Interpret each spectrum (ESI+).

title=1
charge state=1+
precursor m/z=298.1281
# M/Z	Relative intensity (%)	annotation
234.1123	100	C13H16NO3+
280.1179	92	C14H18NO5+
262.1075	86	C14H16NO4+
120.0808	44	C8H10N+
132.0802	23	C9H10N+
131.0577	20
91.0542	19	C7H7+
216.1013	19	C13H14NO2+
166.0860	16	C9H12NO2+
144.0803	15	C10H10N+
156.0806	13	C11H10N+
252.1227	12	C13H18NO4+
130.0651	11	C9H8N+
244.0957	10	C14H14NO3+
198.0915	10	C13H12NO+
162.0909	10	C10H12NO+
280.1510	8
178.0861	8	C10H12NO2+
87.0316	7
131.0490	6	C9H7O+
85.0286	6	C4H5O2+
70.0656	6
Interpretation: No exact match. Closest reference: a known compound, O=CC(NC(Cc1ccccc1)C(=O)O)C(O)C(O)C(O)CO ([M+H]+ 328.1391), shifted by -30.0106 (-CH2O). 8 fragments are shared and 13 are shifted. So [M+H]+ of C14H19NO6. The scaffold is a hypothesis. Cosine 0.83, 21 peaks. tR 0.5 min.

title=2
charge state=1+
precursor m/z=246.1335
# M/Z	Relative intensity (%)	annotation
200.1279	100	C10H18NO3+
228.1230	48	C11H18NO4+
86.0965	33	C5H12N+
246.1335	32	precursor
131.0576	30
182.1174	27	C10H16NO2+
218.1387	14	C10H20NO4+
87.0315	11
88.0393	7	C3H6NO2+
98.0964	5	C6H12N+
99.0440	5	C5H7O2+
190.0711	5	C7H12NO5+
108.0443	5	C6H6NO+
154.0498	4
164.1071	4	C10H14NO+
115.0390	4
126.0547	4
210.1123	4
84.0807	4
147.1127	4
132.1018	4
129.1021	3
Interpretation: Composition C11H20NO5+; not identified further. Class: Carboxylic acids and derivatives. tR 0.4 min.

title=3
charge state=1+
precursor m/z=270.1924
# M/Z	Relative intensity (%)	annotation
270.1924	100	precursor
211.1438	89	C11H19N2O2+
183.1493	26	C10H19N2O+
253.1652	17	C12H21N4O2+
121.0646	14	C8H9O+
156.0766	10	C6H10N3O2+
252.1225	9
110.0710	8	C5H8N3+
98.0599	5	C5H8NO+
70.0654	4	C4H8N+
182.1640	4
245.7809	4
265.7436	3
62.8939	3
67.0995	3
54.0283	3
Interpretation: C12H24N5O2+; most likely C12H23N5O2 as [M+H]+. No structure assigned. tR 0.6 min.
Structure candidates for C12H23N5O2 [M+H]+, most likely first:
- cyclo(L-Leu-Arg), CC(C)CC1NC(=O)C(CCCNC(=N)N)NC1=O, p=0.39
- CCC(C)C1NC(=O)C(CCCNC(=N)N)NC1=O (in silico), p=0.04
- none of these, p=0.57

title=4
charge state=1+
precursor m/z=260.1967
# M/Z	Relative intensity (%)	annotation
86.0965	100	C5H12N+
147.1126	87	C6H15N2O2+
84.0808	85	C5H10N+
129.1021	66	C6H13N2O+
130.0862	53	C6H12NO2+
260.1989	38	precursor
242.1485	25
214.1436	24	C11H20NO3+
197.1284	22	C10H17N2O2+
83.0606	17	C4H7N2+
84.0445	15	C4H6NO+
132.1017	13	C6H14NO2+
243.1340	11
243.1706	10	C12H23N2O3+
242.1859	8	C12H24N3O2+
145.0733	7
101.1074	7	C5H13N2+
86.0602	7	C4H8NO+
129.0657	6	C5H9N2O2+
147.0764	6	C5H11N2O3+
143.1179	6	C7H15N2O+
196.1461	5
Interpretation: C12H26N3O3+; most likely C12H25N3O3 as [M+H]+. No structure assigned. Class: Carboxylic acids and derivatives. tR 0.5 min.
Structure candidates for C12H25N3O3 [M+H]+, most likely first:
- leucyllysine, CC(C)CC(N)C(=O)NC(CCCCN)C(=O)O, p=0.13
- isoleucyl-lysine, CCC(C)C(N)C(=O)NC(CCCCN)C(=O)O, p=0.04
- none of these, p=0.83

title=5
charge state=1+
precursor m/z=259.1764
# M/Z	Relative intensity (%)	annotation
259.1766	100	precursor
172.0962	40	C8H14NO3+
171.1126	32	C8H15N2O2+
115.0865	29	C5H11N2O+
70.0654	19	C4H8N+
116.0704	18	C5H10NO2+
189.1232	16	C8H17N2O3+
71.0606	13	C3H7N2+
86.0965	10	C5H12N+
203.1509	9	C8H19N4O2+
84.0809	9	C5H10N+
228.1335	9	C10H18N3O3+
172.1088	7	C7H14N3O2+
72.0812	7	C4H10N+
128.1071	6	C7H14NO+
153.1023	6	C8H13N2O+
126.0913	6	C7H12NO+
86.0600	5	C4H8NO+
130.0862	4	C6H12NO2+
173.1275	4	C8H17N2O2+
74.0603	3	C3H8NO+
147.1130	3	C6H15N2O2+
Interpretation: C11H23N4O3+; most likely C11H22N4O3 as [M+H]+. No structure assigned. Class: Carboxylic acids and derivatives. tR 0.5 min.
Structure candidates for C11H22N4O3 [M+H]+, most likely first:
- CCC(=O)NC(CCCNC(=NC)NC)C(=O)O (in silico), p=0.15
- none of these, p=0.85

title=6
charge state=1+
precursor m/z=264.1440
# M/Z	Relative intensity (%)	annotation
200.1279	100	C10H18NO3+
246.1335	64	C11H20NO5+
228.1230	52	C11H18NO4+
218.1389	29	C10H20NO4+
86.0964	23	C5H12N+
182.1174	17	C10H16NO2+
131.0577	16
132.1017	9	C6H14NO2+
88.0394	8	C3H6NO2+
128.1068	7	C7H14NO+
98.0963	5	C6H12N+
87.0314	5
190.0706	4	C7H12NO5+
154.0499	4
264.1440	4	precursor
164.1067	4	C10H14NO+
210.1123	3	C11H16NO3+
115.0387	3
85.0284	3	C4H5O2+
144.1018	3	C7H14NO2+
121.0648	3
99.0439	2	C5H7O2+
Interpretation: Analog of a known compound (CC(C)CC(NC(C=O)C(O)C(O)C(O)CO)C(=O)O); mass difference -30.0106, -CH2O. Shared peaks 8, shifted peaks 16. Ion C11H22NO6+, neutral C11H21NO6. The formula is firmer than the structure. tR 0.4 min.

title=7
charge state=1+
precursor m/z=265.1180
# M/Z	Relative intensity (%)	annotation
247.1076	100	C13H15N2O3+
265.1177	30	precursor
232.0836	13	C12H12N2O3+•
218.1052	9
219.1125	6	C12H15N2O2+
122.0708	5
221.0744	5
86.0964	3
95.0855	3
223.1046	2
169.1518	2
83.0855	2
Interpretation: Composition C13H17N2O4+; not identified further. tR 0.6 min.
Structure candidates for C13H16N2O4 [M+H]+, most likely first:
- COc1cc2c(cc1O)NC(O)C1CCCN1C2=O, p=0.26
- Cc1c(CO)c2c(n1C)C(=O)C=C(NCCO)C2=O, p=0.05
- none of these, p=0.69

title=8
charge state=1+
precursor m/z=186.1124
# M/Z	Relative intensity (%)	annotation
109.0648	100	C7H9O+
141.0908	96	C8H13O2+
126.0911	67	C7H12NO+
168.1018	44	C9H14NO2+
84.0808	32	C5H10N+
123.0803	29	C8H11O+
186.1118	26	precursor
171.0676	24
169.0866	22	C9H13O3+
99.0803	20	C6H11O+
151.0752	16	C9H11O2+
150.0913	15	C9H12NO+
95.0856	14	C7H11+
127.0755	13	C7H11O2+
81.0699	12	C6H9+
87.0997	10
130.0497	9	C5H8NO3+
184.0776	7
97.8522	7
101.9537	6
Interpretation: Composition C9H16NO3+; not identified further. tR 0.6 min.

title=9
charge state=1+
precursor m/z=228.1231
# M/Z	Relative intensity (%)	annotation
170.1174	100	C9H16NO2+
94.0650	63	C6H8N+
152.1068	36	C9H14NO+
210.1490	34
182.1169	31	C10H16NO2+
228.1228	30	precursor
86.0601	12	C4H8NO+
127.0752	11	C7H11O2+
70.0654	9	C4H8N+
86.0964	9	C5H12N+
142.0861	8	C7H12NO2+
99.0439	8	C5H7O2+
108.0443	8	C6H6NO+
168.0730	7
82.0650	7	C5H8N+
211.1439	5
126.0546	5	C6H8NO2+
124.0391	5	C6H6NO2+
164.1067	5	C10H14NO+
83.0490	5	C5H7O+
83.0603	5
168.1374	4
Interpretation: Composition C11H18NO4+; not identified further. tR 0.4 min.

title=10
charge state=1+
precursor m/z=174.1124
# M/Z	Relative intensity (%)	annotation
74.0239	100	C2H4NO2+
101.0961	36	C6H13O+
128.1069	29	C7H14NO+
85.0648	25	C5H9O+
83.0856	9	C6H11+
57.0704	8	C4H9+
159.0675	8
115.0754	7	C6H11O2+
87.0441	5	C4H7O2+
174.1117	4	precursor
55.0547	4
86.0595	1
156.1019	1
146.0953	1
74.0602	1
129.0701	1
59.0494	1
86.0965	1
107.8776	1
114.0911	1
88.0765	1
60.0447	1
Interpretation: C8H16NO3+; most likely C8H15NO3 as [M+H]+. No structure assigned. Class: Carboxylic acids and derivatives. tR 0.6 min.
Structure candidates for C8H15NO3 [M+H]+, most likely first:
- 2-amino-4-oxooctanoic acid, CCCCC(=O)CC(N)C(=O)O, p=0.24
- CC(C)CC(=O)CC(N)C(=O)O (in silico), p=0.06
- none of these, p=0.70

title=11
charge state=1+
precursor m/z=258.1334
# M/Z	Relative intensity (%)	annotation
258.1334	100	precursor
212.1278	65	C11H18NO3+
97.0284	55	C5H5O2+
210.1123	54	C11H16NO3+
164.1070	49	C10H14NO+
143.0577	42
86.0965	32	C5H12N+
112.0392	28	C5H6NO2+
104.1069	16	C5H14NO+
81.0336	15	C5H5O+
182.1177	12	C10H16NO2+
156.0653	9	C7H10NO3+
240.1598	8
138.0549	8	C7H8NO2+
108.0443	8	C6H6NO+
168.1017	7	C9H14NO2+
194.1169	6	C11H16NO2+
140.1069	6	C8H14NO+
241.0901	6
86.0599	5	C4H8NO+
222.1490	5
96.0442	5	C5H6NO+
Interpretation: Composition C12H20NO5+; not identified further. Class: Carboxylic acids and derivatives. tR 0.4 min.

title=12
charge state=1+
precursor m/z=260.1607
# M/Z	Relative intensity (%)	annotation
242.1504	100	C11H20N3O3+
86.0965	97	C5H12N+
147.1127	67	C6H15N2O2+
197.1283	63	C10H17N2O2+
132.1019	49	C6H14NO2+
129.1021	47	C6H13N2O+
83.0605	46	C4H7N2+
84.0809	46	C5H10N+
84.0444	43	C4H6NO+
243.1338	38	C11H19N2O4+
130.0862	36	C6H12NO2+
196.1449	21	C10H18N3O+
214.1434	18
101.0709	11	C4H9N2O+
129.0655	10	C5H9N2O2+
143.1177	8	C7H15N2O+
101.1073	6	C5H13N2+
159.1014	6	C8H15O3+
145.0733	5
144.1018	4	C7H14NO2+
87.0315	4
141.0655	4
Interpretation: C11H22N3O4+; most likely C11H21N3O4 as [M+H]+. No structure assigned. tR 0.6 min.
Structure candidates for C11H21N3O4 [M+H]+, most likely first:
- Gln-Ile, CCC(C)C(NC(=O)C(N)CCC(N)=O)C(=O)O, p=0.10
- Gln-Leu, CC(C)CC(NC(=O)C(N)CCC(N)=O)C(=O)O, p=0.06
- none of these, p=0.84

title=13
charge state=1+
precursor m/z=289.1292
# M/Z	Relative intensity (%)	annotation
289.1290	100	precursor
230.0810	74	C13H12NO3+
212.0707	22	C13H10NO2+
60.0561	11
135.0438	7	C8H7O2+
86.0967	7	C5H12N+
186.1674	5
125.0818	5	C5H9N4+
72.0810	5	C4H10N+
80.0120	5
94.1234	4
Interpretation: Best ion formula, uncertain: C14H17N4O3+. tR 0.7 min.

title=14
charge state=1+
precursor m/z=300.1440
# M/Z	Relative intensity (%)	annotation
121.0647	100	C8H9O+
282.1334	94	C14H20NO5+
150.0912	11	C9H12NO+
162.0760	9	C6H12NO4+
300.1436	8	precursor
264.1230	8	C14H18NO4+
144.0654	5	C6H10NO3+
93.0698	3
96.0443	2
216.1019	2
97.0283	1
138.0911	1
127.0387	1
103.0540	1
Interpretation: C14H22NO6+; most likely C14H21NO6 as [M+H]+. No structure assigned. tR 0.4 min.
Structure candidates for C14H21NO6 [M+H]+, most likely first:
- Oc1ccc(CCNCC2(O)OCC(O)C(O)C2O)cc1 (in silico), p=0.06
- OCC1OC(O)(CNCCc2ccc(O)cc2)C(O)C1O (in silico), p=0.05
- none of these, p=0.89

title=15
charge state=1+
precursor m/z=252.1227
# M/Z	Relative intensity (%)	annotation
121.0647	100	C8H9O+
252.1227	49	precursor
132.0654	13	C5H10NO3+
136.0616	10
91.0541	3
93.0698	3
72.0446	2
234.1139	2
85.0286	2
72.0811	2
84.0808	1
114.0545	1
86.0964	1
110.0713	1
103.0541	1
234.0937	1
Interpretation: Composition C13H18NO4+; not identified further. tR 0.4 min.

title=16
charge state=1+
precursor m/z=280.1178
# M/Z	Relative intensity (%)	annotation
234.1123	100	C13H16NO3+
262.1065	70	C14H16NO4+
120.0807	55	C8H10N+
280.1178	42	precursor
131.0576	30
116.0705	27	C5H10NO2+
132.0808	27	C9H10N+
156.0807	22	C11H10N+
216.1022	22	C13H14NO2+
91.0542	21	C7H7+
136.0757	18	C8H10NO+
130.0650	17	C9H8N+
198.0911	16	C13H12NO+
144.0804	15	C10H10N+
137.0791	14
117.0740	13
87.0313	10
70.0654	10	C4H8N+
252.1224	9	C13H18NO4+
166.0862	6	C9H12NO2+
85.0284	6	C4H5O2+
131.0487	6	C9H7O+
Interpretation: Composition C14H18NO5+; not identified further. tR 0.5 min.

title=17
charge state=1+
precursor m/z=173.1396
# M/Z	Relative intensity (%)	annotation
114.0913	100	C6H12NO+ (*CCCCNC(C)=O)
173.1398	61	precursor
156.1131	54	C7H14N3O+
113.1073	42	C6H13N2+
115.0866	15	C5H11N2O+
72.0810	9
131.1178	9	C6H15N2O+
72.0447	7
116.0705	4
86.0965	3
128.1070	2
70.0653	2
90.9476	1
98.0600	1
146.9613	1
75.0555	1
72.9373	1
128.0710	1
117.0181	1
144.9582	1
73.0398	1
87.0554	1
Interpretation: [M+H]+ of Acetylagmatine (C7H16N4O); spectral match. CC(=O)NCCCCN=C(N)N. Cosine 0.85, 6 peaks. tR 0.4 min.

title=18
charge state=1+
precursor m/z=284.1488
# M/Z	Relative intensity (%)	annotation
266.1384	100	C14H20NO4+
105.0698	45	C8H9+
134.0963	30	C9H12N+
284.1487	11	precursor
248.1280	10	C14H18NO3+
164.1067	3	C10H14NO+
122.0963	3	C8H12N+
176.1078	2	C11H14NO+
70.0654	2
121.0650	2
200.1072	2
117.0695	2
178.2272	2
60.0833	1
Interpretation: Level 3: related to the [M+H]+ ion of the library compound, OCC(O)C(O)C(O)CNCCc1ccccc1, with +CO (+27.9949 Da). 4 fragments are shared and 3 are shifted. Likely C14H21NO5, observed as [M+H]+. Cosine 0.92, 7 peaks. tR 0.6 min.

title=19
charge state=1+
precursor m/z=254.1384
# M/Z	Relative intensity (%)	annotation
236.1283	100	C13H18NO3+
105.0696	48	C8H9+
254.1366	14	precursor
176.1098	7
54.0563	5
Interpretation: C13H20NO4+; most likely C13H19NO4 as [M+H]+. No structure assigned. Class: Benzene and substituted derivatives. tR 0.8 min.

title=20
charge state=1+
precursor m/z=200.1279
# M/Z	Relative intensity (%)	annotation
200.1278	100	precursor
182.1173	18	C10H16NO2+
98.0963	17	C6H12N+
86.0600	15	C4H8NO+
86.0964	13	C5H12N+
124.0757	10	C7H10NO+
142.0863	9	C7H12NO2+
164.1066	9	C10H14NO+
144.1016	9	C7H14NO2+
84.0807	8	C5H10N+
126.0912	6	C7H12NO+
172.0965	6	C8H14NO3+
158.0922	5
85.0283	5	C4H5O2+
154.1224	5	C9H16NO+
144.0650	5	C6H10NO3+
141.0656	5
128.1068	4	C7H14NO+
70.0653	4	C4H8N+
122.0962	4	C8H12N+
72.0810	4	C4H10N+
98.0599	4	C5H8NO+
Interpretation: Composition C10H18NO3+; not identified further. tR 0.4 min.

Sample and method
Source given for the study: environmental samples
MS platform: Q Exactive
Study design: Environmental samples from many habitats (soil, sediment, water, plants, animals) contributed to the Earth Microbiome Project were profiled by untargeted LC-MS/MS. The design is a cross-habitat survey without a single intervention; blanks and QC mixes are included.
This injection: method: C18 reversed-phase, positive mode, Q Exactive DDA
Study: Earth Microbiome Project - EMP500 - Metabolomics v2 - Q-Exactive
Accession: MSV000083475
